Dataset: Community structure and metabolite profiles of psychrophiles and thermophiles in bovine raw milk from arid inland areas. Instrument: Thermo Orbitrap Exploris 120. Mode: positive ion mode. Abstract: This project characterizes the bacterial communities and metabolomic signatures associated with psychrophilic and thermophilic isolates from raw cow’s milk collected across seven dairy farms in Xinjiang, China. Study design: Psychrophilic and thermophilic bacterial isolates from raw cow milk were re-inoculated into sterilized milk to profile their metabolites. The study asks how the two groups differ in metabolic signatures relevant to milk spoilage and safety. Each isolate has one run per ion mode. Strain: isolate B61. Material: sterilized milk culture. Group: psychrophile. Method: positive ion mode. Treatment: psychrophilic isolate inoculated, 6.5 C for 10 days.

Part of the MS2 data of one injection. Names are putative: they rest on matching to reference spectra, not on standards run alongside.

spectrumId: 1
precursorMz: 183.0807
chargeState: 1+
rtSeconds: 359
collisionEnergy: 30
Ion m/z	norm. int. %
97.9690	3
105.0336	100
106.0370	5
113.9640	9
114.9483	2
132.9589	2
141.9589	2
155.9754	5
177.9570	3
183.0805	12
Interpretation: Benzophenone, O=C(c1ccccc1)c1ccccc1; C13H10O, [M+H]+. No standard was run. Class: Benzene and substituted derivatives. Confidence 0.93.
Assigned peaks: 105.0336 C7H5O+ benzoyl | 183.0805 C13H11O+ (precursor)
Possible structures for C13H10O [M+H]+ (probability): Benzophenone, O=C(c1ccccc1)c1ccccc1 (93%) | something else (7%)

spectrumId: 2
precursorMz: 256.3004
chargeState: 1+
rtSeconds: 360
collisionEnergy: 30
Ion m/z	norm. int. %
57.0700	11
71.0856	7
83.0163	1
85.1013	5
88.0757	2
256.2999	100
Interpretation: Composition C17H38N+; not identified further. Confidence 1.00.
Assigned peaks: 57.0700 C4H9+ | 71.0856 C5H11+ | 85.1013 C6H13+ | 256.2999 C17H38N+ (precursor)

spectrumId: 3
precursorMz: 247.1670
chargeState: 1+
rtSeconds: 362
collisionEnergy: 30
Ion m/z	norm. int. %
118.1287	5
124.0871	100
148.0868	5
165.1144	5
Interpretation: Composition C12H19N6+; not identified further. Confidence 0.98.
Assigned peaks: 124.0871 C6H10N3+ | 148.0868 C8H10N3+ (loss of C4H9N3) | 165.1144 C8H13N4+ (loss of C4H6N2)

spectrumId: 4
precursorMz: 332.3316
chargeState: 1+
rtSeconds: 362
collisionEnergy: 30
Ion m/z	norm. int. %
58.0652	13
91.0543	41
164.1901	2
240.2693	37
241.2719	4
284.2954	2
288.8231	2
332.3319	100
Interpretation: Composition C23H42N+; not identified further. Class: Benzene and substituted derivatives. Confidence 1.00.
Assigned peaks: 58.0652 C3H8N+ | 91.0543 C7H7+ | 240.2693 C16H34N+ (loss of C7H8) | 332.3319 C23H42N+ (precursor)

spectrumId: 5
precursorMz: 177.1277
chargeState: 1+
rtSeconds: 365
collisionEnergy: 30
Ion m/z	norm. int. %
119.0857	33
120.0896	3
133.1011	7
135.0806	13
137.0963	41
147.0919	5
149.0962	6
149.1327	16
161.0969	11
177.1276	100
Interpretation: Composition C12H17O+; not identified further. Confidence 0.98.
Assigned peaks: 119.0857 C9H11+ (loss of C3H6O) | 133.1011 C10H13+ (loss of C2H4O) | 135.0806 C9H11O+ (loss of C3H6) | 137.0963 C9H13O+ (loss of C3H4) | 149.0962 C10H13O+ (loss of C2H4) | 149.1327 C11H17+ (loss of CO) | 161.0969 C11H13O+ (loss of CH4) | 177.1276 C12H17O+ (precursor)

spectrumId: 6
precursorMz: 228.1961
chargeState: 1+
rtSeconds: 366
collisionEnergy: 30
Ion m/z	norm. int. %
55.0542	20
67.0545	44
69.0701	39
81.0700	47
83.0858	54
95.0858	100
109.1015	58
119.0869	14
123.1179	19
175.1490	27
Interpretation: Composition C13H26NO2+; not identified further. Confidence 1.00.
Assigned peaks: 55.0542 C4H7+ | 67.0545 C5H7+ | 69.0701 C5H9+ | 81.0700 C6H9+ | 83.0858 C6H11+ | 95.0858 C7H11+ | 109.1015 C8H13+ | 123.1179 C9H15+ | 175.1490 C13H19+ (loss of 2 H2O + NH3)

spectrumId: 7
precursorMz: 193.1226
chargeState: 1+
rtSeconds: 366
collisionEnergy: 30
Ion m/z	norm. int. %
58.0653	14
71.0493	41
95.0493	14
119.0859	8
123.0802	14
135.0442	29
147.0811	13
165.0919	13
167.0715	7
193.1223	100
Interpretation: Ion C12H17O2+, likely [M+H]+ of C12H16O2; structure open. Confidence 0.99.
Assigned peaks: 71.0493 C4H7O+ | 95.0493 C6H7O+ (loss of C6H10O) | 119.0859 C9H11+ (loss of C3H6O2) | 123.0802 C8H11O+ (loss of C4H6O) | 135.0442 C8H7O2+ (loss of C4H10) | 147.0811 C10H11O+ (loss of C2H6O) | 165.0919 C10H13O2+ (loss of C2H4) | 193.1223 C12H17O2+ (precursor)
Possible structures for C12H16O2 [M+H]+ (probability): 1-(4-ethoxyphenyl)-2-methylpropan-1-one, CCOc1ccc(C(=O)C(C)C)cc1 (16%) | 1-(4-ethoxyphenyl)butan-1-one, CCCC(=O)c1ccc(OCC)cc1 (10%) | something else (74%)

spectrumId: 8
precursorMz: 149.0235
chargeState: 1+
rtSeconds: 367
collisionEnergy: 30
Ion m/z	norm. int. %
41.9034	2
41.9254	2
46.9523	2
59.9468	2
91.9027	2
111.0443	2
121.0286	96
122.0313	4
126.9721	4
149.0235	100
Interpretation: Composition C8H5O3+; not identified further. Confidence 1.00.
Assigned peaks: 121.0286 C7H5O2+ (loss of CO) | 149.0235 C8H5O3+ (precursor)

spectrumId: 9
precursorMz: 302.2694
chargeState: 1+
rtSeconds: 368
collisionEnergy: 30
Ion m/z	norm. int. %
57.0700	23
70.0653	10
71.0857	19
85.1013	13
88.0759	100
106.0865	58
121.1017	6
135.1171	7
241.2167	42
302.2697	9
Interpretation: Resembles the [M+H]+ spectrum of Lauryl diethanolamide (CCCCCCCCCCCC(=O)N(CCO)CCO, m/z 288.2533); the precursor differs by +CH2. That gives C17H35NO3 ([M+H]+). Suggests one more CH2 (methylated form or homolog). The scaffold is a hypothesis.
Assigned peaks: 57.0700 C4H9+ | 70.0653 C4H8N+ | 71.0857 C5H11+ | 85.1013 C6H13+ | 88.0759 C4H10NO+ | 106.0865 C4H12NO2+ | 121.1017 C9H13+ | 241.2167 C15H29O2+ (loss of C2H7NO) | 302.2697 C17H36NO3+ (precursor)

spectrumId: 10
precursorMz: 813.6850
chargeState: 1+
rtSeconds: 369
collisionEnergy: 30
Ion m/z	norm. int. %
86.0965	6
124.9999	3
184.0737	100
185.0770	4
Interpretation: [M+H]+ of SM 42:2;O2, C47H93N2O6P. Confidence 0.98.
Assigned peaks: 86.0965 C5H12N+ | 184.0737 C5H15NO4P+

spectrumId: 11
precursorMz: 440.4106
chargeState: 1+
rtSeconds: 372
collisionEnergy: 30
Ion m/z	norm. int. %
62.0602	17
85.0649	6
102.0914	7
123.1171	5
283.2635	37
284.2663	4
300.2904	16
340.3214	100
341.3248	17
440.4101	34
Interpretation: Ion C27H54NO3+, likely [M+H]+ of C27H53NO3; structure open. Class: Fatty Acyls. Confidence 0.97.
Assigned peaks: 62.0602 C2H8NO+ | 85.0649 C5H9O+ | 102.0914 C5H12NO+ | 123.1171 C9H15+ | 283.2635 C18H35O2+ | 300.2904 C18H38NO2+ | 340.3214 C21H42NO2+ | 440.4101 C27H54NO3+ (precursor)
Possible structures for C27H53NO3 [M+H]+ (probability): CCCCCCCCCCCCCCCC(=O)OCCN1C(C)(C)CC(O)CC1(C)C (in silico) (20%) | something else (80%)

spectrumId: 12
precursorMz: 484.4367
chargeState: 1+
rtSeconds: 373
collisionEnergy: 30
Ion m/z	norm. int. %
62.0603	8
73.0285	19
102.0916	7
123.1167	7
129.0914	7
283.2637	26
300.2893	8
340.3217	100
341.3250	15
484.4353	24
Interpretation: Tentative composition C29H58NO4+. Confidence 0.88.
Assigned peaks: 62.0603 C2H8NO+ | 73.0285 C3H5O2+ | 102.0916 C5H12NO+ | 123.1167 C9H15+ | 129.0914 C7H13O2+ | 283.2637 C18H35O2+ | 300.2893 C18H38NO2+ | 340.3217 C21H42NO2+ | 484.4353 C29H58NO4+ (precursor)

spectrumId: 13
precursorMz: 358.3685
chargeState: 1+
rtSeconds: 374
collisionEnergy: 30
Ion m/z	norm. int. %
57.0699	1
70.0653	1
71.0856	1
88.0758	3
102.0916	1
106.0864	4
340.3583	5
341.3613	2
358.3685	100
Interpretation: Composition C22H48NO2+; not identified further. Confidence 1.00.
Assigned peaks: 57.0699 C4H9+ | 71.0856 C5H11+ | 340.3583 C22H46NO+ (loss of H2O) | 358.3685 C22H48NO2+ (precursor)

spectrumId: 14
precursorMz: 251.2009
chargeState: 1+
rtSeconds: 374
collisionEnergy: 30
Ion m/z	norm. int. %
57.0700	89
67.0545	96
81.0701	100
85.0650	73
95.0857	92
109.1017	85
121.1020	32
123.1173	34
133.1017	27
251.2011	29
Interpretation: Composition C16H27O2+; not identified further. Class: Fatty Acyls. Confidence 1.00.
Assigned peaks: 57.0700 C4H9+ | 67.0545 C5H7+ | 81.0701 C6H9+ | 85.0650 C5H9O+ | 95.0857 C7H11+ | 109.1017 C8H13+ | 121.1020 C9H13+ | 123.1173 C9H15+ | 133.1017 C10H13+ | 251.2011 C16H27O2+ (precursor)

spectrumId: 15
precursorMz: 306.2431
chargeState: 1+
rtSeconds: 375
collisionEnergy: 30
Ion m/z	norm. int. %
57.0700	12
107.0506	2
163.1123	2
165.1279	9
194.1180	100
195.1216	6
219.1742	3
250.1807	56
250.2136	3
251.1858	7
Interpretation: Composition C19H32NO2+; not identified further. Class: Benzene and substituted derivatives. Confidence 1.00.
Assigned peaks: 57.0700 C4H9+ | 165.1279 C11H17O+ | 194.1180 C11H16NO2+ | 250.1807 C15H24NO2+ (loss of C4H8)

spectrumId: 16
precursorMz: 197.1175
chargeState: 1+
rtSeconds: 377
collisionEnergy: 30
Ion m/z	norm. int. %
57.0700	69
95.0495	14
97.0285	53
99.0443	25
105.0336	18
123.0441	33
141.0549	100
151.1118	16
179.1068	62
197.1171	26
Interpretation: Composition C11H17O3+; not identified further. Confidence 1.00.
Assigned peaks: 57.0700 C4H9+ | 95.0495 C6H7O+ | 97.0285 C5H5O2+ | 99.0443 C5H7O2+ (loss of C6H10O) | 105.0336 C7H5O+ (loss of C4H12O2) | 123.0441 C7H7O2+ (loss of C4H10O) | 141.0549 C7H9O3+ (loss of C4H8) | 151.1118 C10H15O+ (loss of CH2O2) | 179.1068 C11H15O2+ (loss of H2O) | 197.1171 C11H17O3+ (precursor)

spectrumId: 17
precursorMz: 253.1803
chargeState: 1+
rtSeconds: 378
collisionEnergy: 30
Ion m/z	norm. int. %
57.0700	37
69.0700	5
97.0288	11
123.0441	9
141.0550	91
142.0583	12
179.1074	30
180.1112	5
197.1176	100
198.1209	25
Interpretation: Ion C15H25O3+, likely [M+H]+ of C15H24O3; structure open. Confidence 0.93.
Assigned peaks: 57.0700 C4H9+ | 69.0700 C5H9+ | 97.0288 C5H5O2+ | 123.0441 C7H7O2+ | 141.0550 C7H9O3+ | 179.1074 C11H15O2+ (loss of C4H10O) | 197.1176 C11H17O3+ (loss of C4H8)
Possible structures for C15H24O3 [M+H]+ (probability): 5,7-ditert-butyl-8-oxabicyclo[3.2.1]octane-3,6-dione, CC(C)(C)C1C(=O)C2(C(C)(C)C)CC(=O)CC1O2 (9%) | CC(C)(C)CC(=O)C=CC=CC(=O)OC(C)(C)C (in silico) (4%) | something else (87%)

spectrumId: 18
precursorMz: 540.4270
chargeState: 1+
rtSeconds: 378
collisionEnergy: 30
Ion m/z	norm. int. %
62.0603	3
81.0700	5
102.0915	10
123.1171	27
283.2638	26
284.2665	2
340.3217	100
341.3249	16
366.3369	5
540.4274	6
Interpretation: Composition C31H58NO6+; not identified further. Confidence 0.96.
Assigned peaks: 81.0700 C6H9+ | 102.0915 C5H12NO+ | 123.1171 C9H15+ | 283.2638 C18H35O2+ | 340.3217 C21H42NO2+ | 366.3369 C23H44NO2+ | 540.4274 C31H58NO6+ (precursor)

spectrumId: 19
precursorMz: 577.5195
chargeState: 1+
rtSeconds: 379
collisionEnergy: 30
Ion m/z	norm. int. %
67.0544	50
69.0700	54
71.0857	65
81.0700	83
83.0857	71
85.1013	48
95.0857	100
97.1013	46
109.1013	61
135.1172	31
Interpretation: Composition C37H69O4+; not identified further. Class: Glycerolipids. Confidence 1.00.
Assigned peaks: 67.0544 C5H7+ | 69.0700 C5H9+ | 71.0857 C5H11+ | 81.0700 C6H9+ | 83.0857 C6H11+ | 85.1013 C6H13+ | 95.0857 C7H11+ | 97.1013 C7H13+ | 109.1013 C8H13+ | 135.1172 C10H15+

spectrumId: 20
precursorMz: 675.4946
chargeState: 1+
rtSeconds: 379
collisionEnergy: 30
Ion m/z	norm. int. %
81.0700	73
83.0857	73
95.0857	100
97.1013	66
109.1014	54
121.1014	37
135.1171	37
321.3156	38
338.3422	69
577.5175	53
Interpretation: Ion C37H72O8P+, likely [M+H]+ of C37H71O8P; structure open. Class: Glycerophospholipids. Confidence 0.90.
Assigned peaks: 81.0700 C6H9+ | 83.0857 C6H11+ | 95.0857 C7H11+ | 97.1013 C7H13+ | 109.1014 C8H13+ | 121.1014 C9H13+ | 135.1171 C10H15+ | 321.3156 C22H41O+

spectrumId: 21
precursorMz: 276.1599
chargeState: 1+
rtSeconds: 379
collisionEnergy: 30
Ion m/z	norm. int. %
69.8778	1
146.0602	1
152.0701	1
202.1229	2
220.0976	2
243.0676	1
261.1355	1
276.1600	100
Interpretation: Composition C16H22NO3+; not identified further. Confidence 0.93.
Assigned peaks: 146.0602 C9H8NO+ | 152.0701 C8H10NO2+ | 202.1229 C13H16NO+ (loss of C3H6O2) | 220.0976 C12H14NO3+ (loss of C4H8) | 261.1355 C15H19NO3+• | 276.1600 C16H22NO3+ (precursor)

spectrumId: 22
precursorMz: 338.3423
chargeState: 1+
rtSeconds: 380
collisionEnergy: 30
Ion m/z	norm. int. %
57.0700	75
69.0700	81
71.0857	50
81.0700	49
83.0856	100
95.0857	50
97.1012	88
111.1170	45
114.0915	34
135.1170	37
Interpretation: Composition C22H44NO+; not identified further. Class: Fatty Acyls. Confidence 1.00.
Assigned peaks: 57.0700 C4H9+ | 69.0700 C5H9+ | 71.0857 C5H11+ | 81.0700 C6H9+ | 83.0856 C6H11+ | 95.0857 C7H11+ | 97.1012 C7H13+ | 111.1170 C8H15+ | 114.0915 C6H12NO+ | 135.1170 C10H15+

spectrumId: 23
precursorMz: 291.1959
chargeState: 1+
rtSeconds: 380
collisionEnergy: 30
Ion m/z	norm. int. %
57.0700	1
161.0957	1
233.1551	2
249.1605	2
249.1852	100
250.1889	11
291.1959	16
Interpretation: Composition C18H27O3+; not identified further. Confidence 0.98.
Assigned peaks: 249.1852 C16H25O2+ (loss of C2H2O) | 291.1959 C18H27O3+ (precursor)

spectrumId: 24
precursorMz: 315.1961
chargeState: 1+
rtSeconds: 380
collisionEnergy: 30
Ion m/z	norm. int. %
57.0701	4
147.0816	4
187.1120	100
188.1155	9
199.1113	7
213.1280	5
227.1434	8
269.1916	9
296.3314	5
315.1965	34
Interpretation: Putatively 1,4a-dimethyl-9-oxo-7-propan-2-yl-3,4,10,10a-tetrahydro-2H-phenanthrene-1-carboxylic acid (C20H26O3, [M+H]+): CC(C)c1ccc2c(c1)C(=O)CC1C(C)(C(=O)O)CCCC21C Stereochemistry is not determined. (Lipids and lipid-like molecules > Prenol lipids).
Assigned peaks: 147.0816 C10H11O+ | 187.1120 C13H15O+ | 199.1113 C14H15O+ | 213.1280 C15H17O+ | 227.1434 C16H19O+ (loss of C4H8O2) | 315.1965 C20H27O3+ (precursor)

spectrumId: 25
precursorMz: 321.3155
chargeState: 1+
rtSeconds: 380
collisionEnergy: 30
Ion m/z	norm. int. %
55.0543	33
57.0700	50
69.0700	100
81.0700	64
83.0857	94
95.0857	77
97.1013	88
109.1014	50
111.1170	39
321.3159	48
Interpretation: Composition C22H41O+; not identified further. Confidence 1.00.
Assigned peaks: 55.0543 C4H7+ | 57.0700 C4H9+ | 69.0700 C5H9+ | 81.0700 C6H9+ | 83.0857 C6H11+ | 95.0857 C7H11+ | 97.1013 C7H13+ | 109.1014 C8H13+ | 111.1170 C8H15+ | 321.3159 C22H41O+ (precursor)

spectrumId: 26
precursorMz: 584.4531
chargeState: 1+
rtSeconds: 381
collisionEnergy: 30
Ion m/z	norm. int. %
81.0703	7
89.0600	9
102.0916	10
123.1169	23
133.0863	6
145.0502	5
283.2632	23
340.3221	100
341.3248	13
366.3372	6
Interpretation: Composition C33H62NO7+; not identified further. Class: Fatty Acyls. Confidence 0.99.
Assigned peaks: 81.0703 C6H9+ | 102.0916 C5H12NO+ | 123.1169 C9H15+ | 145.0502 C6H9O4+ | 283.2632 C18H35O2+ | 340.3221 C21H42NO2+ | 366.3372 C23H44NO2+

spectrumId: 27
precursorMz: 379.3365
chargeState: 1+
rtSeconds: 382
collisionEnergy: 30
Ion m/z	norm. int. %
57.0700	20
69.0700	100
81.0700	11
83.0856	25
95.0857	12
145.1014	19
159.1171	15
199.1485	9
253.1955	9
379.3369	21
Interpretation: Composition C28H43+; not identified further. Class: Steroids and steroid derivatives. Confidence 1.00.
Assigned peaks: 57.0700 C4H9+ | 69.0700 C5H9+ | 81.0700 C6H9+ | 83.0856 C6H11+ | 95.0857 C7H11+ | 145.1014 C11H13+ | 159.1171 C12H15+ | 199.1485 C15H19+ | 253.1955 C19H25+ | 379.3369 C28H43+ (precursor)
Possible structures (probability): Ergosterol, CC(C)C(C)C=CC(C)C1CCC2C3=CC=C4CC(O)CCC4(C)C3CCC21C as [M+H-H2O]+ (26%) | CC(C)C(C)C=CC(C)C1CCC2C3C(O)C=C4CC(O)CCC4(C)C3CCC12C as [M+H-2H2O]+ (8%) | CC1=C(C=CC2=CCCC3(C)C2CCC3C(C)C=CC(C)C(C)C)CC(O)CC1 as [M+H-H2O]+ (4%) | ergosta-7,22-diene-3beta,6beta-diol, CC(C)C(C)C=CC(C)C1CCC2C3=CC(O)C4CC(O)CCC4(C)C3CCC21C as [M+H-2H2O]+ (3%) | something else (59%)

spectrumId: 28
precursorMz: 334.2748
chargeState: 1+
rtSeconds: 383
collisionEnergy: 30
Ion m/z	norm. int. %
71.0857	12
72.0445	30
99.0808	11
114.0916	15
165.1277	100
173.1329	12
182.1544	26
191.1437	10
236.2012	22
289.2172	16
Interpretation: Tentative composition C21H36NO2+. Confidence 0.63.
Assigned peaks: 71.0857 C5H11+ | 72.0445 C3H6NO+ | 99.0808 C6H11O+ | 114.0916 C6H12NO+ | 165.1277 C11H17O+ | 173.1329 C13H17+ | 182.1544 C11H20NO+ | 191.1437 C13H19O+ | 236.2012 C15H26NO+ (loss of C6H10O) | 289.2172 C19H29O2+ (loss of C2H7N)

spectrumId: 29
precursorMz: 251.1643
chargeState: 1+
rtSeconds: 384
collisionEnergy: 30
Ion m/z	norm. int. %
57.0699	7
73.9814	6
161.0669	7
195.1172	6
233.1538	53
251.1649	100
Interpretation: Ion C15H23O3+, likely [M+H]+ of C15H22O3; structure open. Confidence 0.86.
Assigned peaks: 57.0699 C4H9+ | 233.1538 C15H21O2+ (loss of H2O) | 251.1649 C15H23O3+ (precursor)

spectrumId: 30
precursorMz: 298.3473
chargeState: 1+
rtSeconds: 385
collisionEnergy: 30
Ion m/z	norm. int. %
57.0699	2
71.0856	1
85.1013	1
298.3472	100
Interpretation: Composition C20H44N+; not identified further. Confidence 1.00.
Assigned peaks: 57.0699 C4H9+ | 71.0856 C5H11+ | 85.1013 C6H13+ | 298.3472 C20H44N+ (precursor)
